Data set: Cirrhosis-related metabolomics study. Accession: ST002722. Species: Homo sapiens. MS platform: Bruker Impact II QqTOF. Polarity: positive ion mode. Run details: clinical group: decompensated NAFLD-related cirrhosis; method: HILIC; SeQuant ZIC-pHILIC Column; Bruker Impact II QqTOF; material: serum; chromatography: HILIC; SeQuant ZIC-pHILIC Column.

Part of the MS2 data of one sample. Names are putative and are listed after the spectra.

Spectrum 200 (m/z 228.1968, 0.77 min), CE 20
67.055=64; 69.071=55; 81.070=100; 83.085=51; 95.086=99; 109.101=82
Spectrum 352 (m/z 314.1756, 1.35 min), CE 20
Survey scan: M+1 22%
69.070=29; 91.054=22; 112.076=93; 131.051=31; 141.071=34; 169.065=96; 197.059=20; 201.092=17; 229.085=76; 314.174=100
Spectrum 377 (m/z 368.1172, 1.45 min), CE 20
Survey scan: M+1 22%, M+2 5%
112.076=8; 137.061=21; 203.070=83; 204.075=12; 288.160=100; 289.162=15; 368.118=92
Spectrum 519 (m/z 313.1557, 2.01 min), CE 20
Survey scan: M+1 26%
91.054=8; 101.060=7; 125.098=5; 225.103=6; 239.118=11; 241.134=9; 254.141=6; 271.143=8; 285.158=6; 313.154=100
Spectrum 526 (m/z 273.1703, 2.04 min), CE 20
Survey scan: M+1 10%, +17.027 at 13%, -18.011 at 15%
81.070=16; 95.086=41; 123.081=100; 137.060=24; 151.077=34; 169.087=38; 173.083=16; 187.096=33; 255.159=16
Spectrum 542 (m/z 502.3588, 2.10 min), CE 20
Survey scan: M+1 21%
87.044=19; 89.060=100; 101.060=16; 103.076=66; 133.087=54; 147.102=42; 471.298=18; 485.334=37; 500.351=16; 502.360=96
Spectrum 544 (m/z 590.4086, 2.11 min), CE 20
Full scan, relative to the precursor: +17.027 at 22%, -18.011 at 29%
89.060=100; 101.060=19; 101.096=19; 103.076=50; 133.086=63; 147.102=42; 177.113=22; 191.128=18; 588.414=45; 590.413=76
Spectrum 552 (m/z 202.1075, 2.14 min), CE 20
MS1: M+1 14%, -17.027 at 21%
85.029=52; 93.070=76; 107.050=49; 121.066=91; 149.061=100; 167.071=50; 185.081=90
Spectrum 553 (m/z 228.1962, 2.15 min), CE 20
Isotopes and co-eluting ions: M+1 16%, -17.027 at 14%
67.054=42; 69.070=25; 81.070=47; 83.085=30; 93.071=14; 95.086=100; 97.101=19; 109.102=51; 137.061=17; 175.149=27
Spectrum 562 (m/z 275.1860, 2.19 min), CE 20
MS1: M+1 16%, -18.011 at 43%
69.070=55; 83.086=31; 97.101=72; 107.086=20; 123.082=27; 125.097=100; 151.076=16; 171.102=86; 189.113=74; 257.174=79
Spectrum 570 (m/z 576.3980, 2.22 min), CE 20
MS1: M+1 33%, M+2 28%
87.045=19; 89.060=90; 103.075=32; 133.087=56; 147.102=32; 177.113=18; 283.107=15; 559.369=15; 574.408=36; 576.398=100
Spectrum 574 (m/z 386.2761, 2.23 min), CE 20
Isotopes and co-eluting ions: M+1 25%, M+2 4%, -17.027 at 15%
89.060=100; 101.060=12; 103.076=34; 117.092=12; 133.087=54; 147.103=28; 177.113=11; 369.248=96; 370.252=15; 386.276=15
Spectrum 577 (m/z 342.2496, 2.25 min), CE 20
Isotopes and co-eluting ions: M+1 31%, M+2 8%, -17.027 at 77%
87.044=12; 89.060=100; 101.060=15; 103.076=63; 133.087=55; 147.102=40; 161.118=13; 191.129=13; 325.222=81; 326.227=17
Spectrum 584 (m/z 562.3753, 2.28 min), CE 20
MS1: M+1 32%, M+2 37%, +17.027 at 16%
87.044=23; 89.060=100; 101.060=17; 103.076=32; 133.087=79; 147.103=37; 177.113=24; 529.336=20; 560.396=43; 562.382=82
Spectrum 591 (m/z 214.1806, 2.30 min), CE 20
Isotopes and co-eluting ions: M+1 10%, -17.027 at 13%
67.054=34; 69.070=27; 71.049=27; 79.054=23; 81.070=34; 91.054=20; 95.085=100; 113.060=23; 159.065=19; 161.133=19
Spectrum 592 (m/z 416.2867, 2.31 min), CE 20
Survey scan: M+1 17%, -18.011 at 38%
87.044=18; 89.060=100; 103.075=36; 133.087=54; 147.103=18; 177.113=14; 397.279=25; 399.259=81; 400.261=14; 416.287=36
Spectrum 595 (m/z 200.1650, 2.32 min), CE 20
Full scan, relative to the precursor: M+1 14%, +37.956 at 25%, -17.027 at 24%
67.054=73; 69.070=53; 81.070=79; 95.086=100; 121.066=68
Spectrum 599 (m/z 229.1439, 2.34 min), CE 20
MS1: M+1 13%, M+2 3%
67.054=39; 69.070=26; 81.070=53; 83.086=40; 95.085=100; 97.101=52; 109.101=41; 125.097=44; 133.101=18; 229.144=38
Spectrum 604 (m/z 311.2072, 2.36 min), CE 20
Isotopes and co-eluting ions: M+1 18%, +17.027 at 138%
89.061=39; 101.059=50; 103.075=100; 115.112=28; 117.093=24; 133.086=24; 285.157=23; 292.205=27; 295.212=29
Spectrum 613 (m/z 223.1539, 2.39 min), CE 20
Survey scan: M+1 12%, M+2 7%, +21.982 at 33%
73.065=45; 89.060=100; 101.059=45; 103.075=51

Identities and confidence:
200 (228.1968): The ion is C13H26NO2+.
Annotated peaks: 109.101: C8H13+ (loss of C5H13NO2); 95.086: C7H11+ (loss of C6H15NO2); 83.085: C6H11+ (loss of C7H15NO2); 81.070: C6H9+ (loss of C7H17NO2); 69.071: C5H9+ (loss of C8H17NO2); 67.055: C5H7+ (loss of C8H19NO2)
352 (314.1756): The ion is C19H24NO3+. Likely class: Phenols.
Annotated peaks: 314.174: precursor; 229.085: C14H13O3+ (loss of C5H11N); 201.092: C13H13O2+ (loss of C6H11NO); 197.059: C13H9O2+ (loss of C6H15NO); 169.065: C12H9O+ (loss of C7H15NO2); 141.071: C11H9+ (loss of C8H15NO3); 131.051: C9H7O+ (loss of C10H17NO2); 112.076: C6H10NO+; 91.054: C7H7+; 69.070: C5H9+
377 (368.1172): Likely formula C17H21NO6S ([M+H]+, ion C17H22NO6S+).
Possible structures for C17H21NO6S [M+H]+ (probability): 0.21 COc1cc(C=CC=CC(=O)N2CCCCC2)ccc1OS(=O)(=O)O (in silico); 0.79 not listed
Annotated peaks: 368.118: precursor; 288.160: C17H22NO3+ (loss of SO3); 203.070: C12H11O3+ (loss of C5H11NO3S); 137.061: C8H9O2+; 112.076: C6H10NO+
519 (313.1557): The ion is C18H21N2O3+.
Annotated peaks: 313.154: precursor; 285.158: C17H21N2O2+ (loss of CO); 271.143: C16H19N2O2+ (loss of C2H2O); 241.134: C15H17N2O+ (loss of C3H4O2); 239.118: C15H15N2O+ (loss of C3H6O2); 225.103: C14H13N2O+ (loss of C4H8O2); 125.098: C8H13O+ (loss of C10H8N2O2); 101.060: C5H9O2+; 91.054: C7H7+
526 (273.1703): The ion is C14H25O5+.
Annotated peaks: 255.159: C14H23O4+ (loss of H2O); 187.096: C9H15O4+ (loss of C5H10O); 173.083: C8H13O4+ (loss of C6H12O); 169.087: C9H13O3+ (loss of C5H12O2); 137.060: C8H9O2+ (loss of C6H16O3); 123.081: C8H11O+ (loss of C6H14O4); 95.086: C7H11+ (loss of C7H14O5); 81.070: C6H9+ (loss of C8H16O5)
542 (502.3588): Likely formula C23H48O10 ([M+NH4]+, ion C23H52NO10+).
Possible structures for C23H48O10 [M+NH4]+ (probability): 0.18 CCCCOCCOCCOCCOCCOCCOCCOCCOCCOCCOC; 0.82 not listed
Annotated peaks: 502.360: precursor; 485.334: C23H49O10+ (loss of NH3); 147.102: C7H15O3+; 133.087: C6H13O3+; 103.076: C5H11O2+; 101.060: C5H9O2+; 89.060: C4H9O2+; 87.044: C4H7O2+
544 (590.4086): Likely formula C27H56O12 ([M+NH4]+, ion C27H60NO12+).
Annotated peaks: 590.413: precursor; 191.128: C9H19O4+; 177.113: C8H17O4+; 147.102: C7H15O3+; 133.086: C6H13O3+; 103.076: C5H11O2+; 101.096: C6H13O+; 101.060: C5H9O2+; 89.060: C4H9O2+
552 (202.1075): The ion is C9H16NO4+.
Annotated peaks: 185.081: C9H13O4+ (loss of NH3); 167.071: C9H11O3+ (loss of H2O + NH3); 149.061: C9H9O2+ (loss of 2 H2O + NH3); 121.066: C8H9O+ (loss of CH7NO3); 107.050: C7H7O+ (loss of C2H9NO3); 93.070: C7H9+ (loss of C2H7NO4); 85.029: C4H5O2+ (loss of C5H11NO2)
553 (228.1962): The ion is C13H26NO2+.
Annotated peaks: 175.149: C13H19+ (loss of 2 H2O + NH3); 109.102: C8H13+ (loss of C5H13NO2); 97.101: C7H13+ (loss of C6H13NO2); 95.086: C7H11+ (loss of C6H15NO2); 93.071: C7H9+ (loss of C6H17NO2); 83.085: C6H11+ (loss of C7H15NO2); 81.070: C6H9+ (loss of C7H17NO2); 69.070: C5H9+ (loss of C8H17NO2); 67.054: C5H7+ (loss of C8H19NO2)
562 (275.1860): Likely formula C14H26O5 ([M+H]+, ion C14H27O5+).
Possible structures for C14H26O5 [M+H]+ (probability): 0.30 neopentyl glycol azelate, CC(C)(CO)COC(=O)CCCCCCCC(=O)O; 0.09 9-(5-hydroxypentoxy)-9-oxononanoic acid, O=C(O)CCCCCCCC(=O)OCCCCCO; 0.61 not listed
Annotated peaks: 257.174: C14H25O4+ (loss of H2O); 189.113: C9H17O4+ (loss of C5H10O); 171.102: C9H15O3+ (loss of C5H12O2); 151.076: C9H11O2+ (loss of C5H16O3); 125.097: C8H13O+ (loss of C6H14O4); 123.082: C8H11O+ (loss of C6H16O4); 107.086: C8H11+ (loss of C6H16O5); 97.101: C7H13+ (loss of C7H14O5); 83.086: C6H11+ (loss of C8H16O5); 69.070: C5H9+
570 (576.3980): Likely formula C26H54O12 ([M+NH4]+, ion C26H58NO12+).
Possible structures for C26H54O12 [M+NH4]+ (probability): 0.07 CCCCOCCOCCOCCOCCOCCOCCOCCOCCOCCOCCOCCO; 0.03 CC(COCCOCCOCCOCCO)OCC(C)OCC(C)OCC(C)OCCOCCOCCO (in silico); 0.90 not listed
Annotated peaks: 576.398: precursor; 559.369: C26H55O12+ (loss of NH3); 177.113: C8H17O4+; 147.102: C7H15O3+; 133.087: C6H13O3+; 103.075: C5H11O2+; 89.060: C4H9O2+; 87.045: C4H7O2+
574 (386.2761): Likely formula C17H36O8 ([M+NH4]+, ion C17H40NO8+). Likely class: Organooxygen compounds.
Annotated peaks: 386.276: precursor; 369.248: C17H37O8+ (loss of NH3); 177.113: C8H17O4+; 147.103: C7H15O3+; 133.087: C6H13O3+; 117.092: C6H13O2+; 103.076: C5H11O2+; 101.060: C5H9O2+; 89.060: C4H9O2+
577 (342.2496): Likely formula C15H32O7 ([M+NH4]+, ion C15H36NO7+).
Annotated peaks: 325.222: C15H33O7+ (loss of NH3); 161.118: C8H17O3+ (loss of C7H19NO4); 147.102: C7H15O3+ (loss of C8H21NO4); 133.087: C6H13O3+; 103.076: C5H11O2+; 101.060: C5H9O2+; 89.060: C4H9O2+; 87.044: C4H7O2+
584 (562.3753): Likely formula C25H52O12 ([M+NH4]+, ion C25H56NO12+).
Possible structures for C25H52O12 [M+NH4]+ (probability): 0.06 CC(C)OCCOCCOCCOCCOCCOCCOCCOCCOCCOCCOCCO; 0.05 CCOCCOCCOCCOCCOCCOCCOCCOCCOCCOCCOCCOC; 0.04 CC(COCCOCCOCCOCCOCCO)OCC(C)OCC(C)OCCOCCOCCO (in silico); 0.85 not listed
Annotated peaks: 562.382: precursor; 177.113: C8H17O4+; 147.103: C7H15O3+; 133.087: C6H13O3+; 103.076: C5H11O2+; 101.060: C5H9O2+; 89.060: C4H9O2+; 87.044: C4H7O2+
591 (214.1806): The ion is C12H24NO2+.
Annotated peaks: 161.133: C12H17+ (loss of 2 H2O + NH3); 113.060: C6H9O2+ (loss of C6H15N); 95.085: C7H11+ (loss of C5H13NO2); 91.054: C7H7+ (loss of C5H17NO2); 81.070: C6H9+ (loss of C6H15NO2); 79.054: C6H7+ (loss of C6H17NO2); 71.049: C4H7O+ (loss of C8H17NO); 69.070: C5H9+ (loss of C7H15NO2); 67.054: C5H7+ (loss of C7H17NO2)
592 (416.2867): Likely formula C18H38O9 ([M+NH4]+, ion C18H42NO9+). Likely class: Organooxygen compounds.
Possible structures for C18H38O9 [M+NH4]+ (probability): 0.13 CC(O)COC(C)COCCOCCOCCOCCOCCOCCO (in silico); 0.05 COCCOCCOCCOCCOCCOCCOCCOCCCO; 0.05 COCCOCCOCCOCCOCCOCCOCCOCCOC; 0.03 CC(CO)OCC(C)OCCOCCOCCOCCOCCOCCO (in silico); 0.74 not listed
Annotated peaks: 416.287: precursor; 399.259: C18H39O9+ (loss of NH3); 177.113: C8H17O4+; 147.103: C7H15O3+; 133.087: C6H13O3+; 103.075: C5H11O2+; 89.060: C4H9O2+; 87.044: C4H7O2+
595 (200.1650): The ion is C11H22NO2+.
Annotated peaks: 95.086: C7H11+ (loss of C4H11NO2); 81.070: C6H9+ (loss of C5H13NO2); 69.070: C5H9+ (loss of C6H13NO2); 67.054: C5H7+ (loss of C6H15NO2)
599 (229.1439): The ion is C12H21O4+.
Possible structures for C12H20O4 [M+H]+ (probability): 0.11 2-methyl-1,4-dioxacyclotridecane-5,13-dione, CC1COC(=O)CCCCCCCC(=O)O1; 0.11 1,5-dioxacyclotetradecane-6,14-dione, O=C1CCCCCCCC(=O)OCCCO1; 0.78 not listed
Annotated peaks: 229.144: precursor; 133.101: C10H13+ (loss of C2H8O4); 125.097: C8H13O+ (loss of C4H8O3); 109.101: C8H13+ (loss of C4H8O4); 97.101: C7H13+ (loss of C5H8O4); 95.085: C7H11+ (loss of C5H10O4); 83.086: C6H11+ (loss of C6H10O4); 81.070: C6H9+ (loss of C6H12O4); 69.070: C5H9+ (loss of C7H12O4); 67.054: C5H7+ (loss of C7H14O4)
604 (311.2072): Likely formula C14H30O7 ([M+H]+, ion C14H31O7+).
Possible structures for C14H30O7 [M+H]+ (probability): 0.24 COCCOCCOCCOCCOCCOCCOC; 0.05 COCCOCCOCCCOCCOCCOCCO (in silico); 0.04 COCCOCCOCCOCCCOCCOCCO; 0.03 CCOCCOCCOCCOCCOCCOCCO; 0.64 not listed
Annotated peaks: 133.086: C6H13O3+ (loss of C8H18O4); 117.093: C6H13O2+ (loss of C8H18O5); 115.112: C7H15O+ (loss of C7H16O6); 103.075: C5H11O2+; 101.059: C5H9O2+; 89.061: C4H9O2+
613 (223.1539): Likely formula C10H22O5 ([M+H]+, ion C10H23O5+).
Possible structures for C10H22O5 [M+H]+ (probability): 0.30 Tetraglyme, COCCOCCOCCOCCOC; 0.04 1,2,3,4,5-pentamethoxypentane, COCC(OC)C(OC)C(COC)OC; 0.66 not listed
Annotated peaks: 103.075: C5H11O2+ (loss of C5H12O3); 101.059: C5H9O2+ (loss of C5H14O3); 89.060: C4H9O2+ (loss of C6H14O3); 73.065: C4H9O+ (loss of C6H14O4)
